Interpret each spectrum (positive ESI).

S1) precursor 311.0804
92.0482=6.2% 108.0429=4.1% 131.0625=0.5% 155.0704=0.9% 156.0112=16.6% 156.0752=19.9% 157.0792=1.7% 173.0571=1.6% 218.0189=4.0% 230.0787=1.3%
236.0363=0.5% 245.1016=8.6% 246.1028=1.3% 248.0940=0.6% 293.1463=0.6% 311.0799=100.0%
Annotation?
Sulfadimethoxine, C12H14N4O4S, [M+H]+, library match (level 2). SMILES COc1cc(NS(=O)(=O)c2ccc(N)cc2)nc(OC)n1 Stereochemistry is not determined. (Benzene and substituted derivatives). It comes off at 3.4 min.

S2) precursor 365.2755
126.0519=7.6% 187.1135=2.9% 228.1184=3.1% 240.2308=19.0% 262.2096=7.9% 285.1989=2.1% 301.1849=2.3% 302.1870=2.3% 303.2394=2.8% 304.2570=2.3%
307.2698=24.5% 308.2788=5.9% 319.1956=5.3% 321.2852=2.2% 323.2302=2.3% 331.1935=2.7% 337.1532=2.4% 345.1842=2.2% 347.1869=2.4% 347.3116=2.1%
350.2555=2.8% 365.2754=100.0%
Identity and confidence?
Lauramidopropyl betaine, CCCCCCCCCCCC(=O)NCCC[N+](C)(C)CC(=O)[O-] or a close isomer (C19H38N2O3, [M+Na]+). It comes off at 4.6 min.
Structure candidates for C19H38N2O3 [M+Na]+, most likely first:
Lauramidopropyl betaine, CCCCCCCCCCCC(=O)NCCC[N+](C)(C)CC(=O)[O-]: 100%
other: 0%

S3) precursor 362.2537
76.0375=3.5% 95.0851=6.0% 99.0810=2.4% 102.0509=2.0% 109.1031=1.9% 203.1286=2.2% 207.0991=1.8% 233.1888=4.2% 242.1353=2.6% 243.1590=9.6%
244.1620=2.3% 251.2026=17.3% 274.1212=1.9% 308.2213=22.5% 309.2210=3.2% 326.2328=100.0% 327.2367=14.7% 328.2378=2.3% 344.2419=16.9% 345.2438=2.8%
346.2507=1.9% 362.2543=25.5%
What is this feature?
C18H36NO6+; most likely C18H35NO6 as [M+H]+. No structure assigned. Class: Carboxylic acids and derivatives. It comes off at 3.3 min.
Structure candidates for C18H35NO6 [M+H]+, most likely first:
O=C(O)CNC(=O)CCCCCCCC(O)C(O)CCCCCCO (in silico): 17%
other: 83%

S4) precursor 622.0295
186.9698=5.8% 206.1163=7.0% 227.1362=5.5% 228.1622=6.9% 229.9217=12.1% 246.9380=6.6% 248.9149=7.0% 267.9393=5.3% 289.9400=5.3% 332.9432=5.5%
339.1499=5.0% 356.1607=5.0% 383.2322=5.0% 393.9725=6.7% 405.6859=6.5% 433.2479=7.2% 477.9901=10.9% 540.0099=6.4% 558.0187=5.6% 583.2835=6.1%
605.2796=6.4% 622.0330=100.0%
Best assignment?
Unknown. It comes off at 3.2 min.

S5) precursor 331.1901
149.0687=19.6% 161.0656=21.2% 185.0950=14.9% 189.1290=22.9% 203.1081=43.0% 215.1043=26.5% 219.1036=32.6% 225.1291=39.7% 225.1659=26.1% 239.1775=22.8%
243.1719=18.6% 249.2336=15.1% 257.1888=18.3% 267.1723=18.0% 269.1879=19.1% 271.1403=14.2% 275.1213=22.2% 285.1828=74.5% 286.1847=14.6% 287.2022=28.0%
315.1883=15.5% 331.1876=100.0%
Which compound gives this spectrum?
Composition C20H27O4+; not identified further. It comes off at 4.7 min.

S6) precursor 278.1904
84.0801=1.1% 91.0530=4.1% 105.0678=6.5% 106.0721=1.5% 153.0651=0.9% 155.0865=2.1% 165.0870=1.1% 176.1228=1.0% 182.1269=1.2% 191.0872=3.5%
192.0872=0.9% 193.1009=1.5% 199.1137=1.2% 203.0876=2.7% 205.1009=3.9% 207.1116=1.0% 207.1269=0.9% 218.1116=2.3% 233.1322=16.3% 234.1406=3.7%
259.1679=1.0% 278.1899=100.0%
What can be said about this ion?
Composition C20H24N+; not identified further. Class: Dibenzocycloheptenes. It comes off at 4.1 min.

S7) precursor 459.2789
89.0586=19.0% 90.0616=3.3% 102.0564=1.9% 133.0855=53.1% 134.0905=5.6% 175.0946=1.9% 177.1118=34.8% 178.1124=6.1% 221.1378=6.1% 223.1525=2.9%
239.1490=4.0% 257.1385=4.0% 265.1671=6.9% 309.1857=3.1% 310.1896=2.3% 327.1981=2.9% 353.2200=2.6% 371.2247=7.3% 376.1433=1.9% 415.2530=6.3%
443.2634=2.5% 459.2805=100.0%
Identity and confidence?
Formula C20H42O11, ion [M+H]+. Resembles decaethylene glycol (OCCOCCOCCOCCOCCOCCOCCOCCOCCOCCO) but not peak for peak; possibly an isomer. Compound class: Organooxygen compounds. It comes off at 2.7 min.

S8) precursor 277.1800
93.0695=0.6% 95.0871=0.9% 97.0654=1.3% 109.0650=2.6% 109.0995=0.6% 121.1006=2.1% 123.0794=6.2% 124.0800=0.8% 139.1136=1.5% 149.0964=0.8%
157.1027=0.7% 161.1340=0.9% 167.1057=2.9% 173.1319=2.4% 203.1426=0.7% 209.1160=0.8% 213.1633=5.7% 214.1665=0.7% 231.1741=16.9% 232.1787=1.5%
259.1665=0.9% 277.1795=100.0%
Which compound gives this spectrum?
Composition C17H25O3+; not identified further. It comes off at 4.3 min.

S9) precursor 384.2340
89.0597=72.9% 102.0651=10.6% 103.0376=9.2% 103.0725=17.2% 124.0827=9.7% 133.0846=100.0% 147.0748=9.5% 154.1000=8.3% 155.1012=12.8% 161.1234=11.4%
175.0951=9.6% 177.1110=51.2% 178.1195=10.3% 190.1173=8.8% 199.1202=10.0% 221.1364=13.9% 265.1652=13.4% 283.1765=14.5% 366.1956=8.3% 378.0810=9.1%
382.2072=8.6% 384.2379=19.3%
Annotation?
C18H35NNaO6+; most likely C18H35NO6 as [M+Na]+. No structure assigned. Class: Carboxylic acids and derivatives. Another ion of the same compound would help confirm this. It comes off at 3.2 min.

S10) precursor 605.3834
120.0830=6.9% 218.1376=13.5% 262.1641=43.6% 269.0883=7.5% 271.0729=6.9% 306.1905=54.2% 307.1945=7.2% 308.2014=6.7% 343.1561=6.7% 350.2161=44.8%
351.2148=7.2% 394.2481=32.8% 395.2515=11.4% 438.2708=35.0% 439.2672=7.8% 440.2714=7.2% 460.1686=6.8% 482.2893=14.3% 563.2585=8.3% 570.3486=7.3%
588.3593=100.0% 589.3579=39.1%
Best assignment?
Composition C26H57N2O13+; not identified further. Another ion of the same compound would help confirm this. It comes off at 2.9 min.

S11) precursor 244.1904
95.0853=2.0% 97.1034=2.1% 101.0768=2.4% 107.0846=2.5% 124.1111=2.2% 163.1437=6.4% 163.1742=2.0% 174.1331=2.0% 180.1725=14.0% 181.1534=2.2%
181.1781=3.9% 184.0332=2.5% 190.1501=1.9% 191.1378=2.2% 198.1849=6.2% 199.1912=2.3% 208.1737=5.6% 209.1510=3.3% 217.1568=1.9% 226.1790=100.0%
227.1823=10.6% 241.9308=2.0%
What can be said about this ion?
C13H26NO3+; most likely C13H25NO3 as [M+H]+. No structure assigned. It comes off at 4.1 min.

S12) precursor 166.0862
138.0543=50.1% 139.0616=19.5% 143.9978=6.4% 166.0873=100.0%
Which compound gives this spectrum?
C9H12NO2+; most likely C9H11NO2 as [M+H]+. No structure assigned. It comes off at 3.5 min.
Structure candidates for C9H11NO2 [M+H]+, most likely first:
Ethyl 3-aminobenzoate, CCOC(=O)c1cccc(N)c1: 37%
other: 63%

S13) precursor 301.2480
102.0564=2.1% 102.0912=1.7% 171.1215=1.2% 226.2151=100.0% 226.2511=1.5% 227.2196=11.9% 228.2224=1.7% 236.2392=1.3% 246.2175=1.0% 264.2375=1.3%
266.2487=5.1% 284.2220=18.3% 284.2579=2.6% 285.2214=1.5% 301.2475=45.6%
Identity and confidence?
C16H33N2O3+; most likely C16H32N2O3 as [M+H]+. No structure assigned. Class: Carboxylic acids and derivatives. It comes off at 4.6 min.
Structure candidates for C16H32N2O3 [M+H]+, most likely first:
2-[2-(dodecanoylamino)ethylamino]acetic acid, CCCCCCCCCCCC(=O)NCCNCC(=O)O: 15%
other: 85%

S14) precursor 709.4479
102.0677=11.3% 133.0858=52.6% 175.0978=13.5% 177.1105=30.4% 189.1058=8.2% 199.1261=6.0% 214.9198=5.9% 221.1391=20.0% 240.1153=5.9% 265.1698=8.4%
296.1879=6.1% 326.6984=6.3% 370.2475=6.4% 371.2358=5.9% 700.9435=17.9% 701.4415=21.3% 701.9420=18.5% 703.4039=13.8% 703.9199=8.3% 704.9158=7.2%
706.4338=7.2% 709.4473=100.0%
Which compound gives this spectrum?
Unknown. It comes off at 3.7 min.

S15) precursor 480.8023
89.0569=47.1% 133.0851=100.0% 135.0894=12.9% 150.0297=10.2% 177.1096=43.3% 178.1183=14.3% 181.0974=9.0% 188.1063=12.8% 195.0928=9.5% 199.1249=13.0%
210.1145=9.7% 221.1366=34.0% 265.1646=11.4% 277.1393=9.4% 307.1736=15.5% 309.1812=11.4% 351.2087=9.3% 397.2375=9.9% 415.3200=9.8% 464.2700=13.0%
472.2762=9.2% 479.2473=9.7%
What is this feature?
No confident match or formula. It comes off at 3.4 min.

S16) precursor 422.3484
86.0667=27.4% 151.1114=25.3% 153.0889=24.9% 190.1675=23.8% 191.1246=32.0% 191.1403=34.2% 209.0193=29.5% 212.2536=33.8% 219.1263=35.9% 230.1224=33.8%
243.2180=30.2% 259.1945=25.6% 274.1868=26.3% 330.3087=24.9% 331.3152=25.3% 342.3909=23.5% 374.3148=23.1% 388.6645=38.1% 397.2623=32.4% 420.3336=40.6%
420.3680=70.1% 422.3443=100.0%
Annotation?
Unknown. It comes off at 4.8 min.

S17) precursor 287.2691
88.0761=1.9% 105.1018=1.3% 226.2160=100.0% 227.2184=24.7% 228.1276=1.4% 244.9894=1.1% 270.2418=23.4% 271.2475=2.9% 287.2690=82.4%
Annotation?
C16H35N2O2+; most likely C16H34N2O2 as [M+H]+. No structure assigned. It comes off at 4.5 min.
Structure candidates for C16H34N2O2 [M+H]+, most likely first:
N-[2-(2-hydroxyethylamino)ethyl]dodecanamide, CCCCCCCCCCCC(=O)NCCNCCO: 47%
N-(2-aminoethyl)-N-(2-hydroxyethyl)dodecanamide, CCCCCCCCCCCC(=O)N(CCN)CCO: 5%
other: 48%

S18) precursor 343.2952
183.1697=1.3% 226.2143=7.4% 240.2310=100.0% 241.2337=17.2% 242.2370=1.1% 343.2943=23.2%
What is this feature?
Composition C19H39N2O3+; not identified further. Class: Carboxylic acids and derivatives. It comes off at 4.7 min.

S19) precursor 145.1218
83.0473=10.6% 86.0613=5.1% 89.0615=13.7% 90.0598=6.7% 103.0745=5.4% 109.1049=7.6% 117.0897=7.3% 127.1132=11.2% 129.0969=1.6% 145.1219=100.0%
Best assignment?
C8H17O2+; most likely C8H16O2 as [M+H]+. No structure assigned. It comes off at 4.7 min.
Structure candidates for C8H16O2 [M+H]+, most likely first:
octanoate, CCCCCCCC(=O)O: 43%
Butyl isobutyrate, CCCCOC(=O)C(C)C: 6%
Methyl heptanoate, CCCCCCC(=O)OC: 6%
other: 45%

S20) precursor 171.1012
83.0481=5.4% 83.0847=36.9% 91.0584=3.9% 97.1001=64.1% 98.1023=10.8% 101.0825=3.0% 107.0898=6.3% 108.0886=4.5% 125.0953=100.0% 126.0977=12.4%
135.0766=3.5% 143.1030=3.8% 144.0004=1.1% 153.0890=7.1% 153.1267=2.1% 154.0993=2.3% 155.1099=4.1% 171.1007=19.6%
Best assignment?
Composition C9H15O3+; not identified further. It comes off at 3.1 min.

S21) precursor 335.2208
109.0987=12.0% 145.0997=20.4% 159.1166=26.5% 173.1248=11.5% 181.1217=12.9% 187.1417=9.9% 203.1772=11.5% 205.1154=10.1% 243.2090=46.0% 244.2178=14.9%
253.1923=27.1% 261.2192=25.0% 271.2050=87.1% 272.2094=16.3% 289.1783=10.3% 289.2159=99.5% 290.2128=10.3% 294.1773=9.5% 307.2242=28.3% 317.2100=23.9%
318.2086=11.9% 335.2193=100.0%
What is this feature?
Composition C20H31O4+; not identified further. It comes off at 4.5 min.

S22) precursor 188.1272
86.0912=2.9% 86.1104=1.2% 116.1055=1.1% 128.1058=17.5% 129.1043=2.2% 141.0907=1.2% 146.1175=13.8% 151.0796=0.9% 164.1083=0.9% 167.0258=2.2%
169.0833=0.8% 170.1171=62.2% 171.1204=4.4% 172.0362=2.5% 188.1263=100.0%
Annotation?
Composition C9H18NO3+; not identified further. It comes off at 2.8 min.

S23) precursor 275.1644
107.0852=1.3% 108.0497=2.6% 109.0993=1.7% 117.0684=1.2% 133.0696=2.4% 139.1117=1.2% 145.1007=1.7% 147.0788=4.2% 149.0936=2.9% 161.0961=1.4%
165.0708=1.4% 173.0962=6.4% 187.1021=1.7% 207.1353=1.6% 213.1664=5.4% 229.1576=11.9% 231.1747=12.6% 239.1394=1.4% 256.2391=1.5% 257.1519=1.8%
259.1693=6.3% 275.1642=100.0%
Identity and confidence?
Composition C17H23O3+; not identified further. It comes off at 4.3 min.

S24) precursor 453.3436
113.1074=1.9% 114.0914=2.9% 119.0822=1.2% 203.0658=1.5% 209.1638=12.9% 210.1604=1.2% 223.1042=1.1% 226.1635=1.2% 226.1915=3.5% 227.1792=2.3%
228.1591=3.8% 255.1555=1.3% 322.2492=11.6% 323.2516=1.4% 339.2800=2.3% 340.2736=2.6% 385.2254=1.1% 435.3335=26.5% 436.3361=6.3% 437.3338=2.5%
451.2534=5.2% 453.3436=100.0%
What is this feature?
Composition C24H45N4O4+; not identified further. It comes off at 2.8 min.

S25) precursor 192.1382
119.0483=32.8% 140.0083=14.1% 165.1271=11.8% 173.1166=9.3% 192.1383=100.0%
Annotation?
Composition C12H18NO+; not identified further. Class: Benzene and substituted derivatives. It comes off at 4.3 min.

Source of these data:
Species: Homo sapiens
MS platform: maXis
Preparation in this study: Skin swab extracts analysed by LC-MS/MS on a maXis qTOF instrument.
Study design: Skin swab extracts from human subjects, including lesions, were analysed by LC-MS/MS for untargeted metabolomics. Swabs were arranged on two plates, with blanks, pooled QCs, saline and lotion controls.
Material: skin swab extract
Dataset: skin swabs
